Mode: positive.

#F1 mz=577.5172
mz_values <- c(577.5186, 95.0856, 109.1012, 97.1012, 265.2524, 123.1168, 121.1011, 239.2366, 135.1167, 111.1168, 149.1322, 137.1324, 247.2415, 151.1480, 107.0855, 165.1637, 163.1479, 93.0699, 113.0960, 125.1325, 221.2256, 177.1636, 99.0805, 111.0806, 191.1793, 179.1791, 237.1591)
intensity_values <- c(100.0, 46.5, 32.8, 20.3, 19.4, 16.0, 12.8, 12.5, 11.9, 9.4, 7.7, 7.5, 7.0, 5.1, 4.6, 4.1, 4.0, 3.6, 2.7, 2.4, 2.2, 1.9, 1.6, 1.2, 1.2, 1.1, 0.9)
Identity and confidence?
The ion is C37H69O4+. Likely class: Glycerolipids. Elutes at 56.6 min.
Assigned peaks: m/z 577.5186 C37H69O4+ precursor; m/z 265.2524 C18H33O+; m/z 247.2415 C18H31+; m/z 239.2366 C16H31O+; m/z 221.2256 C16H29+; m/z 177.1636 C13H21+; m/z 165.1637 C12H21+; m/z 163.1479 C12H19+; m/z 151.1480 C11H19+; m/z 149.1322 C11H17+; m/z 137.1324 C10H17+; m/z 135.1167 C10H15+; m/z 125.1325 C9H17+; m/z 123.1168 C9H15+; m/z 121.1011 C9H13+; m/z 113.0960 C7H13O+; m/z 111.1168 C8H15+; m/z 109.1012 C8H13+; m/z 107.0855 C8H11+; m/z 97.1012 C7H13+; m/z 95.0856 C7H11+; m/z 93.0699 C7H9+

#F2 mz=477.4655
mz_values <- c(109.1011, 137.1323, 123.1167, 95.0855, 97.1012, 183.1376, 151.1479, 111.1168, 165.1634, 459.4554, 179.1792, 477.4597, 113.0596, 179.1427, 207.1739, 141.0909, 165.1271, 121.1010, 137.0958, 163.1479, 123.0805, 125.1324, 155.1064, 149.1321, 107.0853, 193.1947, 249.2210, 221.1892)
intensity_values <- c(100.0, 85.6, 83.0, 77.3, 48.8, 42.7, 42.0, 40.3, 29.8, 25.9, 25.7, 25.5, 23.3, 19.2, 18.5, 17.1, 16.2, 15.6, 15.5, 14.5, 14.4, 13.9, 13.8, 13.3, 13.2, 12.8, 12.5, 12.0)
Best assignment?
The ion is C32H61O2+. Elutes at 57.4 min.
Assigned peaks: m/z 459.4554 C32H59O+ (loss of H2O); m/z 249.2210 C17H29O+; m/z 221.1892 C15H25O+; m/z 207.1739 C14H23O+; m/z 193.1947 C14H25+; m/z 183.1376 C11H19O2+; m/z 179.1792 C13H23+; m/z 179.1427 C12H19O+; m/z 165.1634 C12H21+; m/z 165.1271 C11H17O+; m/z 163.1479 C12H19+; m/z 155.1064 C9H15O2+; m/z 151.1479 C11H19+; m/z 149.1321 C11H17+; m/z 141.0909 C8H13O2+; m/z 137.1323 C10H17+; m/z 137.0958 C9H13O+; m/z 125.1324 C9H17+; m/z 123.1167 C9H15+; m/z 123.0805 C8H11O+; m/z 121.1010 C9H13+; m/z 113.0596 C6H9O2+; m/z 111.1168 C8H15+; m/z 109.1011 C8H13+; m/z 107.0853 C8H11+; m/z 97.1012 C7H13+; m/z 95.0855 C7H11+

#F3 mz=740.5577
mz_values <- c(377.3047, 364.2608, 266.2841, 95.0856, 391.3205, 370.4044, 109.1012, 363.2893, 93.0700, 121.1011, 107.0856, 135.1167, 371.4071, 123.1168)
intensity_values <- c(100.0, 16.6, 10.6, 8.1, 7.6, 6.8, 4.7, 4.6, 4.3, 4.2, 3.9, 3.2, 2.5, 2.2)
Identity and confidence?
The ion is C42H79NO7P+. Elutes at 58.7 min.
Assigned peaks: m/z 391.3205 C25H43O3+; m/z 377.3047 C24H41O3+; m/z 370.4044 C24H52NO+; m/z 363.2893 C23H39O3+; m/z 266.2841 C18H36N+; m/z 121.1011 C9H13+; m/z 109.1012 C8H13+; m/z 95.0856 C7H11+; m/z 93.0700 C7H9+

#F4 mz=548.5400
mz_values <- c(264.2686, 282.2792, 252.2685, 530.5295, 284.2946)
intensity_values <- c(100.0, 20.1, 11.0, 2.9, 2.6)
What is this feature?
Lipid: Cer 18:1;O2/18:0 (C36H71NO3, [M+H-H2O]+). Elutes at 59.6 min.
Assigned peaks: m/z 282.2792 C18H36NO+; m/z 264.2686 C18H34N+; m/z 252.2685 C17H34N+

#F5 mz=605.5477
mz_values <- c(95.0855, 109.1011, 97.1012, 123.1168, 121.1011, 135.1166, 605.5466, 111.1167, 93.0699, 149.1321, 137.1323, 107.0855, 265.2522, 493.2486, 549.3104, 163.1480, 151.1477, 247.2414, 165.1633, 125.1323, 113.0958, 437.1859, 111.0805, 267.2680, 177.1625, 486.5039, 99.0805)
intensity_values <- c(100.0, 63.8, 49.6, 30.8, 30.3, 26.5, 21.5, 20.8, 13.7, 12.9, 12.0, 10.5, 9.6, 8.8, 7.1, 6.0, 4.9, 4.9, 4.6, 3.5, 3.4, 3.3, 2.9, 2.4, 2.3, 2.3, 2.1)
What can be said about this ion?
C39H73O4+; most likely C39H74O5 as [M+H-H2O]+. No structure assigned. Elutes at 59.3 min.
Assigned peaks: m/z 605.5466 C39H73O4+ precursor; m/z 265.2522 C18H33O+; m/z 247.2414 C18H31+; m/z 165.1633 C12H21+; m/z 163.1480 C12H19+; m/z 151.1477 C11H19+; m/z 149.1321 C11H17+; m/z 137.1323 C10H17+; m/z 135.1166 C10H15+; m/z 123.1168 C9H15+; m/z 121.1011 C9H13+; m/z 111.1167 C8H15+; m/z 109.1011 C8H13+; m/z 107.0855 C8H11+; m/z 97.1012 C7H13+; m/z 95.0855 C7H11+; m/z 93.0699 C7H9+

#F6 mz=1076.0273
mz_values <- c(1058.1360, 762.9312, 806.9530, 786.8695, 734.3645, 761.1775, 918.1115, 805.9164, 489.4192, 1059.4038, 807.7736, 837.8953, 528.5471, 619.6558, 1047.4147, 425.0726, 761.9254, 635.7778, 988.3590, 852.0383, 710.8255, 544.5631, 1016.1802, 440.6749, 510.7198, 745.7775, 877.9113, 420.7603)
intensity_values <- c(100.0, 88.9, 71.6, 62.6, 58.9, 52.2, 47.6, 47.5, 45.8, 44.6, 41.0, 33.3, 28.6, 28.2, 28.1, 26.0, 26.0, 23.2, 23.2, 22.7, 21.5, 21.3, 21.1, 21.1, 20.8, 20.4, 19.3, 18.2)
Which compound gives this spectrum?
Unassigned. Elutes at 56.7 min.

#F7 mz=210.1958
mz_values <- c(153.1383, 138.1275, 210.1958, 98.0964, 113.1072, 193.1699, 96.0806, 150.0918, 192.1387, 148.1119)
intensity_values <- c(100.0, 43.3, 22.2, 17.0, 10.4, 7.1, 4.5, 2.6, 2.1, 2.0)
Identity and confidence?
C12H24N3+; most likely C12H23N3 as [M+H]+. No structure assigned. Elutes at 58.8 min.
Assigned peaks: m/z 210.1958 C12H24N3+ precursor; m/z 193.1699 C12H21N2+ (loss of NH3); m/z 153.1383 C9H17N2+ (loss of C3H7N); m/z 138.1275 C9H16N+ (loss of C3H8N2); m/z 113.1072 C6H13N2+ (loss of C6H11N); m/z 98.0964 C6H12N+; m/z 96.0806 C6H10N+

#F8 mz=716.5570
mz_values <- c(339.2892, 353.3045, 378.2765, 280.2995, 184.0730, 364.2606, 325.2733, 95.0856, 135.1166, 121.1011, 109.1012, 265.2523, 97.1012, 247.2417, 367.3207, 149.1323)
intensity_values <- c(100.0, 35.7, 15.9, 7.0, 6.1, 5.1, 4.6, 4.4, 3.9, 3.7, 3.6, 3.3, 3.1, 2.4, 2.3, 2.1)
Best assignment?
C40H79NO7P+; most likely C40H78NO7P as [M+H]+. No structure assigned. Elutes at 59.9 min.
Assigned peaks: m/z 364.2606 C18H39NO4P+; m/z 353.3045 C22H41O3+; m/z 339.2892 C21H39O3+; m/z 325.2733 C20H37O3+; m/z 280.2995 C19H38N+; m/z 184.0730 C5H15NO4P+; m/z 95.0856 C7H11+

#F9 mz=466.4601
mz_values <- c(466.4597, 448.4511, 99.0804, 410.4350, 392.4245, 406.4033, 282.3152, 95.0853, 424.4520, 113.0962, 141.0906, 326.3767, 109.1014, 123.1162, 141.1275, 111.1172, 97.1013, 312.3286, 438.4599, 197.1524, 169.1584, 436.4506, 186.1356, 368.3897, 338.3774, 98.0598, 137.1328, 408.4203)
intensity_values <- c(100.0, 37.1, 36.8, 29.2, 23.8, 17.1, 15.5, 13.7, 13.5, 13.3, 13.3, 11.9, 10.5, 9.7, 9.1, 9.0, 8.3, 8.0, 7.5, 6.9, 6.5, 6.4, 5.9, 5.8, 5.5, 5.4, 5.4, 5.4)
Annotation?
Formula only (level 4): ion C30H60NO2+; adduct uncertain. Elutes at 54.6 min.
Assigned peaks: m/z 466.4597 C30H60NO2+ precursor; m/z 448.4511 C30H58NO+ (loss of H2O); m/z 436.4506 C29H58NO+ (loss of CH2O); m/z 424.4520 C28H58NO+ (loss of C2H2O); m/z 410.4350 C27H56NO+ (loss of C3H4O); m/z 408.4203 C27H54NO+ (loss of C3H6O); m/z 406.4033 C27H52NO+ (loss of C3H8O); m/z 392.4245 C27H54N+ (loss of C3H6O2); m/z 368.3897 C24H50NO+ (loss of C6H10O); m/z 338.3774 C23H48N+; m/z 326.3767 C22H48N+; m/z 282.3152 C19H40N+; m/z 197.1524 C12H21O2+; m/z 169.1584 C11H21O+; m/z 141.1275 C9H17O+; m/z 141.0906 C8H13O2+; m/z 137.1328 C10H17+; m/z 123.1162 C9H15+; m/z 113.0962 C7H13O+; m/z 111.1172 C8H15+; m/z 109.1014 C8H13+; m/z 99.0804 C6H11O+; m/z 98.0598 C5H8NO+; m/z 97.1013 C7H13+; m/z 95.0853 C7H11+

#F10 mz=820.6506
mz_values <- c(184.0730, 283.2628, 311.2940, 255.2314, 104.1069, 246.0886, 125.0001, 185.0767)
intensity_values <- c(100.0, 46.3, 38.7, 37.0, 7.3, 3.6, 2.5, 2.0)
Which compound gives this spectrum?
No annotation. Elutes at 58.8 min.

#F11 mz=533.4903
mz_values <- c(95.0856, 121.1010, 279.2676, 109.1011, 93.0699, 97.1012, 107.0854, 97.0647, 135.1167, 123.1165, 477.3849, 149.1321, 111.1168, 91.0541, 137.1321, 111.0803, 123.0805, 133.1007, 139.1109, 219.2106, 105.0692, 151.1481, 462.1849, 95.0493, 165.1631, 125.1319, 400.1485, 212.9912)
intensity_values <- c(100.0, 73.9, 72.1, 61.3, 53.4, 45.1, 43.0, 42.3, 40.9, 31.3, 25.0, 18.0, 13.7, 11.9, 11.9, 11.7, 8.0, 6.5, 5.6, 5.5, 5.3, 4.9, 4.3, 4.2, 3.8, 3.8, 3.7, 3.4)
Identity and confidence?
The ion is C35H65O3+. Elutes at 55.7 min.
Assigned peaks: m/z 279.2676 C19H35O+; m/z 219.2106 C16H27+; m/z 151.1481 C11H19+; m/z 149.1321 C11H17+; m/z 139.1109 C9H15O+; m/z 137.1321 C10H17+; m/z 135.1167 C10H15+; m/z 133.1007 C10H13+; m/z 123.1165 C9H15+; m/z 123.0805 C8H11O+; m/z 121.1010 C9H13+; m/z 111.1168 C8H15+; m/z 111.0803 C7H11O+; m/z 109.1011 C8H13+; m/z 107.0854 C8H11+; m/z 105.0692 C8H9+; m/z 97.1012 C7H13+; m/z 97.0647 C6H9O+; m/z 95.0856 C7H11+; m/z 95.0493 C6H7O+; m/z 93.0699 C7H9+; m/z 91.0541 C7H7+

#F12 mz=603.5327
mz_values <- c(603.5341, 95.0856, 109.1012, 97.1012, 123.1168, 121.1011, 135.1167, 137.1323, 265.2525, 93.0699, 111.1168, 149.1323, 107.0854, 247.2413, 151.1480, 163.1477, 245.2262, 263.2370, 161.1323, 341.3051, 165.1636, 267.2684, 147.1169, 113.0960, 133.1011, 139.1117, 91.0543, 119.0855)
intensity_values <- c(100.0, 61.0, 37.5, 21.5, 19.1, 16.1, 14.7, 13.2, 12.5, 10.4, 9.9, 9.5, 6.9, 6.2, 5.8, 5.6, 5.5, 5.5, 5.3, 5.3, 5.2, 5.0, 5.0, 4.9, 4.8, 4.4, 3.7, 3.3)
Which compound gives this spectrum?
C39H71O4+; most likely C39H72O5 as [M+H-H2O]+. No structure assigned. Likely class: Glycerolipids. Elutes at 57.9 min.
Assigned peaks: m/z 603.5341 C39H71O4+ precursor; m/z 341.3051 C21H41O3+; m/z 267.2684 C18H35O+; m/z 265.2525 C18H33O+; m/z 263.2370 C18H31O+; m/z 247.2413 C18H31+; m/z 245.2262 C18H29+; m/z 165.1636 C12H21+; m/z 163.1477 C12H19+; m/z 161.1323 C12H17+; m/z 151.1480 C11H19+; m/z 149.1323 C11H17+; m/z 147.1169 C11H15+; m/z 139.1117 C9H15O+; m/z 137.1323 C10H17+; m/z 135.1167 C10H15+; m/z 133.1011 C10H13+; m/z 123.1168 C9H15+; m/z 121.1011 C9H13+; m/z 119.0855 C9H11+; m/z 113.0960 C7H13O+; m/z 111.1168 C8H15+; m/z 109.1012 C8H13+; m/z 107.0854 C8H11+; m/z 97.1012 C7H13+; m/z 95.0856 C7H11+; m/z 93.0699 C7H9+; m/z 91.0543 C7H7+

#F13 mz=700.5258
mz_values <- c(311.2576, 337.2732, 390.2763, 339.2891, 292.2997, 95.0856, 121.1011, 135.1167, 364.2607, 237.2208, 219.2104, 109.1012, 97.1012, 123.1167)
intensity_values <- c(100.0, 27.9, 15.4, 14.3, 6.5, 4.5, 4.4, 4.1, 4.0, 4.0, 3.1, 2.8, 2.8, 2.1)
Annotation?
C39H75NO7P+; most likely C39H74NO7P as [M+H]+. No structure assigned. Elutes at 56.4 min.
Assigned peaks: m/z 390.2763 C20H41NO4P+; m/z 339.2891 C21H39O3+; m/z 337.2732 C21H37O3+; m/z 311.2576 C19H35O3+; m/z 292.2997 C20H38N+; m/z 135.1167 C10H15+; m/z 121.1011 C9H13+; m/z 95.0856 C7H11+

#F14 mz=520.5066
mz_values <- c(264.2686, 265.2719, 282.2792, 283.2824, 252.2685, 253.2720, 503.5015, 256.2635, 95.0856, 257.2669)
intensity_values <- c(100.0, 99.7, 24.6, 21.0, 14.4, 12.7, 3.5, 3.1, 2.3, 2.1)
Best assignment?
Cer 18:1;O2/16:0, C34H67NO3, [M+H-H2O]+; ceramide by its class-specific fragments. Elutes at 56.6 min.
Assigned peaks: m/z 282.2792 C18H36NO+; m/z 264.2686 C18H34N+; m/z 252.2685 C17H34N+

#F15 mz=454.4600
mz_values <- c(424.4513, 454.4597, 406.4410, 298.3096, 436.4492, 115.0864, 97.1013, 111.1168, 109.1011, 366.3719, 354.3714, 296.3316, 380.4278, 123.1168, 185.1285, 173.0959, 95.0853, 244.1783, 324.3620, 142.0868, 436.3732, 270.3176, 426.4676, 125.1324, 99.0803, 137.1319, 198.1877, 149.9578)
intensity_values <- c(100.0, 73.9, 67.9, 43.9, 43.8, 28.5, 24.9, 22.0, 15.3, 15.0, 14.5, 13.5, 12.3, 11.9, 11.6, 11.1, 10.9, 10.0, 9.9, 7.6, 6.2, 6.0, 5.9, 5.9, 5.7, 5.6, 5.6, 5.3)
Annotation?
C29H60NO2+; most likely C29H59NO2 as [M+H]+. No structure assigned. Elutes at 54.5 min.
Assigned peaks: m/z 454.4597 C29H60NO2+ precursor; m/z 436.4492 C29H58NO+ (loss of H2O); m/z 426.4676 C28H60NO+ (loss of CO); m/z 424.4513 C28H58NO+ (loss of CH2O); m/z 406.4410 C28H56N+ (loss of CH4O2); m/z 366.3719 C24H48NO+ (loss of C5H12O); m/z 354.3714 C23H48NO+; m/z 324.3620 C22H46N+; m/z 298.3096 C19H40NO+; m/z 296.3316 C20H42N+; m/z 137.1319 C10H17+; m/z 125.1324 C9H17+; m/z 123.1168 C9H15+; m/z 111.1168 C8H15+; m/z 109.1011 C8H13+; m/z 99.0803 C6H11O+; m/z 97.1013 C7H13+; m/z 95.0853 C7H11+

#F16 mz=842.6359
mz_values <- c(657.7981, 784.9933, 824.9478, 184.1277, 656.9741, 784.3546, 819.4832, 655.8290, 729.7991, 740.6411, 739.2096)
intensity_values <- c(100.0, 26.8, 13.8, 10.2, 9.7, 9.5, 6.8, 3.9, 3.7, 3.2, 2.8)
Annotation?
Unassigned. Elutes at 55.3 min.

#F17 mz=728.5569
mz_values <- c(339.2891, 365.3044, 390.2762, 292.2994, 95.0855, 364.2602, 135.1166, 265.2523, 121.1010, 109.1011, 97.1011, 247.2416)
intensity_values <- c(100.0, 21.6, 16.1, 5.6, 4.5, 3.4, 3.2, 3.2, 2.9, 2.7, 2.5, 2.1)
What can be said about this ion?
C41H79NO7P+; most likely C41H78NO7P as [M+H]+. No structure assigned. Elutes at 58.9 min.
Assigned peaks: m/z 390.2762 C20H41NO4P+; m/z 365.3044 C23H41O3+; m/z 339.2891 C21H39O3+; m/z 292.2994 C20H38N+; m/z 95.0855 C7H11+

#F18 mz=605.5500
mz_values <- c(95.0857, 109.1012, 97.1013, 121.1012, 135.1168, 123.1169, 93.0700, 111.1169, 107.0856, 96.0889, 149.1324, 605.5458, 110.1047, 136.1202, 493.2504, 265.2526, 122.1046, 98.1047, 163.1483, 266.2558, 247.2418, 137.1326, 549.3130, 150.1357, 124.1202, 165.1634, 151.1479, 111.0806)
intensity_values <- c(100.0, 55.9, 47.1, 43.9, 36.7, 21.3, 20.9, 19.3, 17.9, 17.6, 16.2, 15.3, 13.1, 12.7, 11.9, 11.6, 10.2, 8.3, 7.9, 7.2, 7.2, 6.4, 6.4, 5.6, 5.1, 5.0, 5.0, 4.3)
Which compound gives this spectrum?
The ion is C39H73O4+. Likely class: Glycerolipids. Elutes at 57.0 min.
Assigned peaks: m/z 605.5458 C39H73O4+ precursor; m/z 265.2526 C18H33O+; m/z 247.2418 C18H31+; m/z 165.1634 C12H21+; m/z 163.1483 C12H19+; m/z 151.1479 C11H19+; m/z 149.1324 C11H17+; m/z 137.1326 C10H17+; m/z 135.1168 C10H15+; m/z 123.1169 C9H15+; m/z 121.1012 C9H13+; m/z 111.1169 C8H15+; m/z 111.0806 C7H11O+; m/z 109.1012 C8H13+; m/z 107.0856 C8H11+; m/z 97.1013 C7H13+; m/z 95.0857 C7H11+; m/z 93.0700 C7H9+

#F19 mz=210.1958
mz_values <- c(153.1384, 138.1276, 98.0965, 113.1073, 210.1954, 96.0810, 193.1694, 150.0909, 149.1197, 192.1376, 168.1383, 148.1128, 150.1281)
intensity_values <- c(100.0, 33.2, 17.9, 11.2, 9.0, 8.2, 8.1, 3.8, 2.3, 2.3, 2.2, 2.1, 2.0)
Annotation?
C12H24N3+; most likely C12H23N3 as [M+H]+. No structure assigned. Elutes at 57.6 min.
Assigned peaks: m/z 210.1954 C12H24N3+ precursor; m/z 193.1694 C12H21N2+ (loss of NH3); m/z 153.1384 C9H17N2+ (loss of C3H7N); m/z 138.1276 C9H16N+ (loss of C3H8N2); m/z 113.1073 C6H13N2+ (loss of C6H11N); m/z 98.0965 C6H12N+; m/z 96.0810 C6H10N+

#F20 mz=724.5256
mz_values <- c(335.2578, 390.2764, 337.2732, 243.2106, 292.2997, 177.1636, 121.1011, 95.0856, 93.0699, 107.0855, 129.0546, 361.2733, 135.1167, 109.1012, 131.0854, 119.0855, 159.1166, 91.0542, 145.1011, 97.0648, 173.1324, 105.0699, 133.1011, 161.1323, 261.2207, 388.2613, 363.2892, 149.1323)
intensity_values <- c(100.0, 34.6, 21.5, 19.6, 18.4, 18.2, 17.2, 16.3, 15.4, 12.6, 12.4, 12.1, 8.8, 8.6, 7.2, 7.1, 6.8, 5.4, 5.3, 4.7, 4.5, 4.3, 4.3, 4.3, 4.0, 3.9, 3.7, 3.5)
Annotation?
The ion is C41H75NO7P+. Elutes at 55.6 min.
Assigned peaks: m/z 361.2733 C23H37O3+; m/z 337.2732 C21H37O3+; m/z 335.2578 C21H35O3+; m/z 292.2997 C20H38N+; m/z 243.2106 C18H27+; m/z 177.1636 C13H21+; m/z 173.1324 C13H17+; m/z 161.1323 C12H17+; m/z 159.1166 C12H15+; m/z 145.1011 C11H13+; m/z 135.1167 C10H15+; m/z 133.1011 C10H13+; m/z 131.0854 C10H11+; m/z 129.0546 C6H9O3+; m/z 121.1011 C9H13+; m/z 119.0855 C9H11+; m/z 109.1012 C8H13+; m/z 107.0855 C8H11+; m/z 105.0699 C8H9+; m/z 97.0648 C6H9O+; m/z 95.0856 C7H11+; m/z 93.0699 C7H9+; m/z 91.0542 C7H7+

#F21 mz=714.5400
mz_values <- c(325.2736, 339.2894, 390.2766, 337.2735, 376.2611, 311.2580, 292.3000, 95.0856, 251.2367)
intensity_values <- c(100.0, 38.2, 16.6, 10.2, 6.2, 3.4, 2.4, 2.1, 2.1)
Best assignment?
The ion is C40H77NO7P+. Elutes at 57.4 min.
Assigned peaks: m/z 339.2894 C21H39O3+; m/z 337.2735 C21H37O3+; m/z 325.2736 C20H37O3+

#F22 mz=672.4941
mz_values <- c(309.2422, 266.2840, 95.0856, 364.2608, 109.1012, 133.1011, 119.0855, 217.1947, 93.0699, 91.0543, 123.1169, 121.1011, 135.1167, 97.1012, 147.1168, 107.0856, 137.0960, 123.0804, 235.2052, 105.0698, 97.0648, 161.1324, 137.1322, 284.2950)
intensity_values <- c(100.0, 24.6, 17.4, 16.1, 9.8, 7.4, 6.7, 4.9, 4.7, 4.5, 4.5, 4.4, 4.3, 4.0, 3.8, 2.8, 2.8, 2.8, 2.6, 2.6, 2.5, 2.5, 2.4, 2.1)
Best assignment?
The ion is C37H71NO7P+. Likely class: Glycerophospholipids. Elutes at 54.9 min.
Assigned peaks: m/z 309.2422 C19H33O3+; m/z 266.2840 C18H36N+; m/z 217.1947 C16H25+; m/z 135.1167 C10H15+; m/z 133.1011 C10H13+; m/z 123.1169 C9H15+; m/z 121.1011 C9H13+; m/z 119.0855 C9H11+; m/z 109.1012 C8H13+; m/z 97.1012 C7H13+; m/z 95.0856 C7H11+; m/z 93.0699 C7H9+; m/z 91.0543 C7H7+

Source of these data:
Sample origin: Homo sapiens
Instrument: LTQ Orbitrap Velos
Preparation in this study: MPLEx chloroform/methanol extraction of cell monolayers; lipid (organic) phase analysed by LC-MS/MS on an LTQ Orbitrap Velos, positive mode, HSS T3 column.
Treatment: icMERS-CoV infection
Time: 36 h
Method: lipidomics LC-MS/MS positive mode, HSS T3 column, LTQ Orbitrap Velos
Material: primary human airway epithelial cells
Dataset: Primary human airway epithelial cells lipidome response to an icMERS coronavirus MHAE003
